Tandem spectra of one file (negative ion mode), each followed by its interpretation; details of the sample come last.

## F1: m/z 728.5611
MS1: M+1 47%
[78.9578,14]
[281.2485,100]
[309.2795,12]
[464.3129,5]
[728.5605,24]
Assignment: Main product ions: 464.3129 C23H47NO6P-, 309.2795 C20H37O2-, 281.2485 C18H33O2-. The ion is C41H79NO7P-. Class: Glycerophospholipids. RT 7.1 min. Energy setting: 40.

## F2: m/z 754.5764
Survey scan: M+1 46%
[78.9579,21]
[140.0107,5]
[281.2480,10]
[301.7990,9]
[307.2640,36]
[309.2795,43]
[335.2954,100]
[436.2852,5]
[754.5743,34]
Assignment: Main product ions: 335.2954 C22H39O2-, 309.2795 C20H37O2-, 307.2640 C20H35O2-. C43H81NO7P-; most likely C43H82NO7P as [M-H]-. No structure assigned. Class: Glycerophospholipids. RT 7.1 min. Energy setting: 40.

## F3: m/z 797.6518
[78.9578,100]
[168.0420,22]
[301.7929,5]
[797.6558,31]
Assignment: No annotation. RT 7.1 min. Energy setting: 40.

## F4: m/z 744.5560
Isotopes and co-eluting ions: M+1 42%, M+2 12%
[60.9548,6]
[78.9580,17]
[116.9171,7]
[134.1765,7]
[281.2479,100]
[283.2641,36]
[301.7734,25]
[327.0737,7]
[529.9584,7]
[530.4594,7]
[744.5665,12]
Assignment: Main product ions: 283.2641 C18H35O2-, 281.2479 C18H33O2-, 78.9580 O3P-. C41H79NO8P-; most likely C41H80NO8P as [M-H]-. No structure assigned. Class: Glycerophospholipids. RT 7.0 min. Energy setting: 40.

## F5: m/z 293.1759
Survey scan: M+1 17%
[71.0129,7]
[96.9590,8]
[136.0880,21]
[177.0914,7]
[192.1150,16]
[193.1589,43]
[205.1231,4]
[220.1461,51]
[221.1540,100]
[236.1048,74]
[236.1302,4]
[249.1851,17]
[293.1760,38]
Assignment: Assigned ions: 249.1851 C16H25O2-, 221.1540 C14H21O2-, 193.1589 C13H21O-, 71.0129 C3H3O2-. Formula only (level 4): ion C17H25O4-; adduct uncertain. RT 7.2 min. Energy setting: 40.

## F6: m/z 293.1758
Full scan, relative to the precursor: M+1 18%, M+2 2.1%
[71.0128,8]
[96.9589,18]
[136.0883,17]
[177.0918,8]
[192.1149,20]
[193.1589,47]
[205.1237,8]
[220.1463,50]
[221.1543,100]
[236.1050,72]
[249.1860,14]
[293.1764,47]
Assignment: Main product ions: 221.1543 C14H21O2-, 193.1589 C13H21O-. The ion is best explained as C17H25O4-. RT 7.3 min. Energy setting: 40.

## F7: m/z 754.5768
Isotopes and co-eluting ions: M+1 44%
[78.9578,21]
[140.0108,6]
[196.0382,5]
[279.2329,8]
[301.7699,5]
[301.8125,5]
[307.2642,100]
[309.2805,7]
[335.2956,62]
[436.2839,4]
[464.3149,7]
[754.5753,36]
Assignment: Peaks explained: 335.2956 C22H39O2-, 307.2642 C20H35O2-. C43H81NO7P-; most likely C43H82NO7P as [M-H]-. No structure assigned. Class: Glycerophospholipids. RT 7.3 min. Energy setting: 40.

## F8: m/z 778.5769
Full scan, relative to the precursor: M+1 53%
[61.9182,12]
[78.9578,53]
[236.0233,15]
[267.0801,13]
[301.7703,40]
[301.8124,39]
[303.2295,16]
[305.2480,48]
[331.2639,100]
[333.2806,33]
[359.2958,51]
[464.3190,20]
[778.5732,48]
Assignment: Main product ions: 359.2958 C24H39O2-, 331.2639 C22H35O2-, 305.2480 C20H33O2-. C45H81NO7P-; most likely C45H82NO7P as [M-H]-. No structure assigned. Class: Glycerophospholipids. RT 7.0 min. Energy setting: 40.

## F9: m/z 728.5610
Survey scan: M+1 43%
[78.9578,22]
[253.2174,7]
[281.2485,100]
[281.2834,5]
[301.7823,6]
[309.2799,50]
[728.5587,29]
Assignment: Fragment formulas: 309.2799 C20H37O2-, 281.2485 C18H33O2-, 253.2174 C16H29O2-. [M-H]- of PE O-36:2, C41H80NO7P. RT 7.2 min. Energy setting: 40.

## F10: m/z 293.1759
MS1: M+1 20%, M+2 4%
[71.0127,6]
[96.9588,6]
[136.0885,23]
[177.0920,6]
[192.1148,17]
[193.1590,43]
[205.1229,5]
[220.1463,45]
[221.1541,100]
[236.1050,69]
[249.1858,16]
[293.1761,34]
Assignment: Peaks explained: 249.1858 C16H25O2-, 221.1541 C14H21O2-, 193.1590 C13H21O-. Level 4: C17H25O4-. RT 7.0 min. Energy setting: 40.

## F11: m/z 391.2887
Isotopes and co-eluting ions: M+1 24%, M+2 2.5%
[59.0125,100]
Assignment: No annotation. RT 7.1 min. Energy setting: 40.

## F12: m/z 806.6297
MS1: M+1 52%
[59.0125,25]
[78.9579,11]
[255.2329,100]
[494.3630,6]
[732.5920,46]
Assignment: Fragment formulas: 732.5920 C41H83NO7P-, 255.2329 C16H31O2-. C44H89NO9P-; most likely C42H86NO7P as [M+CH3COO]-. No structure assigned. Class: Glycerophospholipids. RT 6.9 min. Energy setting: 40.

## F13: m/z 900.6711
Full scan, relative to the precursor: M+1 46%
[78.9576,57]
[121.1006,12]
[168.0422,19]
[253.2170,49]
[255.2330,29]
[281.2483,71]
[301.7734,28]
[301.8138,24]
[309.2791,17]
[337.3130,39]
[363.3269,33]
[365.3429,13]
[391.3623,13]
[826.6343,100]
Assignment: Assigned ions: 826.6343 C47H89NO8P-, 281.2483 C18H33O2-. Level 3: PC 40:2 | C48H92NO8P | [M+CH3COO]-. RT 7.2 min. Energy setting: 40.

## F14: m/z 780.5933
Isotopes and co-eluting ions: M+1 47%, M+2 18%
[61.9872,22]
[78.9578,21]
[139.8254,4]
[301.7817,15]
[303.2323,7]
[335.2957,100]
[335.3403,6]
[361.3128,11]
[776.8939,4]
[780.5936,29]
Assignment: Main product ions: 335.2957 C22H39O2-, 303.2323 C20H31O2-. The ion is C45H83NO7P-. Class: Glycerophospholipids. RT 7.2 min. Energy setting: 40.

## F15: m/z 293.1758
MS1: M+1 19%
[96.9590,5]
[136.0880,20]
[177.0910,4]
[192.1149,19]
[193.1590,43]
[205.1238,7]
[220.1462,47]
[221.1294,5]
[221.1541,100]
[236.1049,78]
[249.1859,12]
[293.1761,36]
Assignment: Assigned ions: 249.1859 C16H25O2-, 221.1541 C14H21O2-, 205.1238 C13H17O2-, 193.1590 C13H21O-. Formula only (level 4): ion C17H25O4-; adduct uncertain. RT 7.1 min. Energy setting: 40.

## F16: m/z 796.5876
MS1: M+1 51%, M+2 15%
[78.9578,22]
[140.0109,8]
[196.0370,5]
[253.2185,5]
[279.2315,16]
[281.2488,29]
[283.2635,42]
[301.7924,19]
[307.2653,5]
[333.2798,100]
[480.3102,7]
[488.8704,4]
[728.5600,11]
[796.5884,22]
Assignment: Assigned ions: 333.2798 C22H37O2-, 283.2635 C18H35O2-, 281.2488 C18H33O2-. Level 3: PE 18:0_22:3 | C45H84NO8P | [M-H]-. Double-bond positions are not determined. RT 7.0 min. Energy setting: 40.

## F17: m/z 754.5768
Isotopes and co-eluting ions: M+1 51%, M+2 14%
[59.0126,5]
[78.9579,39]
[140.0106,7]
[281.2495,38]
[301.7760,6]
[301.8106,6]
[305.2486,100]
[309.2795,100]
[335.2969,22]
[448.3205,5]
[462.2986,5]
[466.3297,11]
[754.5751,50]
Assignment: Assigned ions: 466.3297 C23H49NO6P-, 309.2795 C20H37O2-, 305.2486 C20H33O2-. C43H81NO7P-; most likely C43H82NO7P as [M-H]-. No structure assigned. Class: Glycerophospholipids. RT 7.0 min. Energy setting: 40.

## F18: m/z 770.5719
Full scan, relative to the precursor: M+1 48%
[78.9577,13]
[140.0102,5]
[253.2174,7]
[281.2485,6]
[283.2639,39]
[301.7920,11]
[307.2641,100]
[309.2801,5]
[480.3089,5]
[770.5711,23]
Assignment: Assigned ions: 480.3089 C23H47NO7P-, 309.2801 C20H37O2-, 307.2641 C20H35O2-, 283.2639 C18H35O2-, 281.2485 C18H33O2-, 253.2174 C16H29O2-. PE 18:0_20:2, C43H82NO8P, [M-H]-; phosphatidylethanolamine by its class-specific fragments. Double-bond positions are not determined. RT 7.0 min. Energy setting: 40.

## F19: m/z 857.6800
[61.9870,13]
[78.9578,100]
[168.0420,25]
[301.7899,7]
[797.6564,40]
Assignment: Lipid: SM 42:2;O2 (C47H93N2O6P, [M+HCOO]-). RT 7.0 min. Energy setting: 40.

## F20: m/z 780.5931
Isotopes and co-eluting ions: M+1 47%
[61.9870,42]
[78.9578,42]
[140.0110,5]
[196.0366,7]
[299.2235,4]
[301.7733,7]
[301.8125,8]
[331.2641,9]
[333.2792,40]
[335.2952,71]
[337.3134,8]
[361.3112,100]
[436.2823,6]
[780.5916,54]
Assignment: Main product ions: 361.3112 C24H41O2-, 335.2952 C22H39O2-, 333.2792 C22H37O2-. The ion is C45H83NO7P-. Class: Glycerophospholipids. RT 7.3 min. Energy setting: 40.

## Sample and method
Organism or sample type: Homo sapiens; Rickettsia parkeri
Instrument: Thermo Q Exactive HF hybrid Orbitrap
Study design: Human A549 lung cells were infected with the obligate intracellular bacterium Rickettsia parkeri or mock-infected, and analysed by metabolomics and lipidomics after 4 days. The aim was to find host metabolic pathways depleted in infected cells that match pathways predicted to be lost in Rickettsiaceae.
Time: 4 days
Strain: A549
Material: A549 cells
Treatment: Rickettsia parkeri infection
Study: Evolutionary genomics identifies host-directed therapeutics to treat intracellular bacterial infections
